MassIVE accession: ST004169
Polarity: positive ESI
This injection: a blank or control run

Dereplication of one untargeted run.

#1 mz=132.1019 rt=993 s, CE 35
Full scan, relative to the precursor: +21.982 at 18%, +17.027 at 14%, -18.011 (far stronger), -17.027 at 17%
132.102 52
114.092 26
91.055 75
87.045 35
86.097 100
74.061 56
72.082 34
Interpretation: Composition C6H14NO2+; not identified further.
Peak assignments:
132.102: C6H14NO2+ (precursor)
114.092: C6H12NO+ (loss of H2O)
87.045: C4H7O2+ (loss of C2H7N)
86.097: C5H12N+ (loss of CH2O2)
74.061: C3H8NO+ (loss of C3H6O)
72.082: C4H10N+ (loss of C2H4O2)

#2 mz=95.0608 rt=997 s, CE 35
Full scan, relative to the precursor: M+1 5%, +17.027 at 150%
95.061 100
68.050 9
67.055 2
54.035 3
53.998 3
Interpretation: Composition C5H7N2+; not identified further.
Peak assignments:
95.061: C5H7N2+ (precursor)
68.050: C4H6N+ (loss of HCN)
54.035: C3H4N+ (loss of C2H3N)

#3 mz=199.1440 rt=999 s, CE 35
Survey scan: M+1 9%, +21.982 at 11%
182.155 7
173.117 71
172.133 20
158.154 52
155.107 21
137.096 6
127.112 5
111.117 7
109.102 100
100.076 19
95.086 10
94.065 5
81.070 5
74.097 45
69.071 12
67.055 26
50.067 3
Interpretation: Composition C10H19N2O2+; not identified further.
Peak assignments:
172.133: C9H18NO2+ (loss of HCN)
155.107: C9H15O2+ (loss of CH4N2)
137.096: C9H13O+ (loss of CH6N2O)
127.112: C8H15O+ (loss of C2H4N2O)
111.117: C8H15+ (loss of C2H4N2O2)
109.102: C8H13+ (loss of C2H6N2O2)
100.076: C5H10NO+ (loss of C5H9NO)
95.086: C7H11+ (loss of C3H8N2O2)
94.065: C6H8N+ (loss of C4H11NO2)
81.070: C6H9+ (loss of C4H10N2O2)
74.097: C4H12N+ (loss of C6H7NO2)
69.071: C5H9+ (loss of C5H10N2O2)
67.055: C5H7+ (loss of C5H12N2O2)

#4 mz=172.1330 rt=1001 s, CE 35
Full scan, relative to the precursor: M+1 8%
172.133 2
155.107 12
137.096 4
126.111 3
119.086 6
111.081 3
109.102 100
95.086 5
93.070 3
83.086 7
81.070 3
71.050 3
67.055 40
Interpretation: Composition C9H18NO2+; not identified further.
Peak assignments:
172.133: C9H18NO2+ (precursor)
155.107: C9H15O2+ (loss of NH3)
119.086: C9H11+ (loss of 2 H2O + NH3)
109.102: C8H13+ (loss of CH5NO2)
95.086: C7H11+ (loss of C2H7NO2)
83.086: C6H11+ (loss of C3H7NO2)
67.055: C5H7+ (loss of C4H11NO2)

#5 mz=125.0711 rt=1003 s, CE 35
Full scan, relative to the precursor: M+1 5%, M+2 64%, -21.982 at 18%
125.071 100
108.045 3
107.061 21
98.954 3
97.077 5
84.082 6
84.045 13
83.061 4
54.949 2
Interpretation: Composition C6H9N2O+; not identified further.
Peak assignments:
125.071: C6H9N2O+ (precursor)
108.045: C6H6NO+ (loss of NH3)
107.061: C6H7N2+ (loss of H2O)
97.077: C5H9N2+ (loss of CO)
84.045: C4H6NO+ (loss of C2H3N)
83.061: C4H7N2+ (loss of C2H2O)

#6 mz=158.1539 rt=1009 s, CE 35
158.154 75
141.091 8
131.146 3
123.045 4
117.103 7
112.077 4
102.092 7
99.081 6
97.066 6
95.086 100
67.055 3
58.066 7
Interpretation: Composition C9H20NO+; not identified further.
Peak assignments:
158.154: C9H20NO+ (precursor)
102.092: C5H12NO+ (loss of C4H8)
99.081: C6H11O+ (loss of C3H9N)
95.086: C7H11+ (loss of C2H9NO)
58.066: C3H8N+ (loss of C6H12O)

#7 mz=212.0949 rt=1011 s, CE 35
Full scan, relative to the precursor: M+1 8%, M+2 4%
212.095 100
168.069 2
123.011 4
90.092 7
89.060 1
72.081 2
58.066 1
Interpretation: Composition C7H18NO4S+; not identified further.
Peak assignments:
212.095: C7H18NO4S+ (precursor)
168.069: C5H14NO3S+ (loss of C2H4O)
123.011: C3H7O3S+ (loss of C4H11NO)
90.092: C4H12NO+ (loss of C3H6O3S)
89.060: C4H9O2+ (loss of C3H9NO2S)
72.081: C4H10N+ (loss of C3H8O4S)
58.066: C3H8N+ (loss of C4H10O4S)
Chance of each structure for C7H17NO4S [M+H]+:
C[N+](C)(CCO)CCCS(=O)(=O)[O-]: 30%
something else: 70%

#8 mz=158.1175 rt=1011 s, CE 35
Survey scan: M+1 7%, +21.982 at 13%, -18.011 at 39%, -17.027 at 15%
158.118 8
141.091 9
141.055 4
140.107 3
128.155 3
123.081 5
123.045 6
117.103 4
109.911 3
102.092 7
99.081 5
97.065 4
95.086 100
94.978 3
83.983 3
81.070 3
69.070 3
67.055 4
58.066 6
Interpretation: Composition C8H16NO2+; not identified further.
Peak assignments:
158.118: C8H16NO2+ (precursor)
141.091: C8H13O2+ (loss of NH3)
123.081: C8H11O+ (loss of H2O + NH3)
102.092: C5H12NO+ (loss of C3H4O)
99.081: C6H11O+ (loss of C2H5NO)
95.086: C7H11+ (loss of CH5NO2)
58.066: C3H8N+ (loss of C5H8O2)
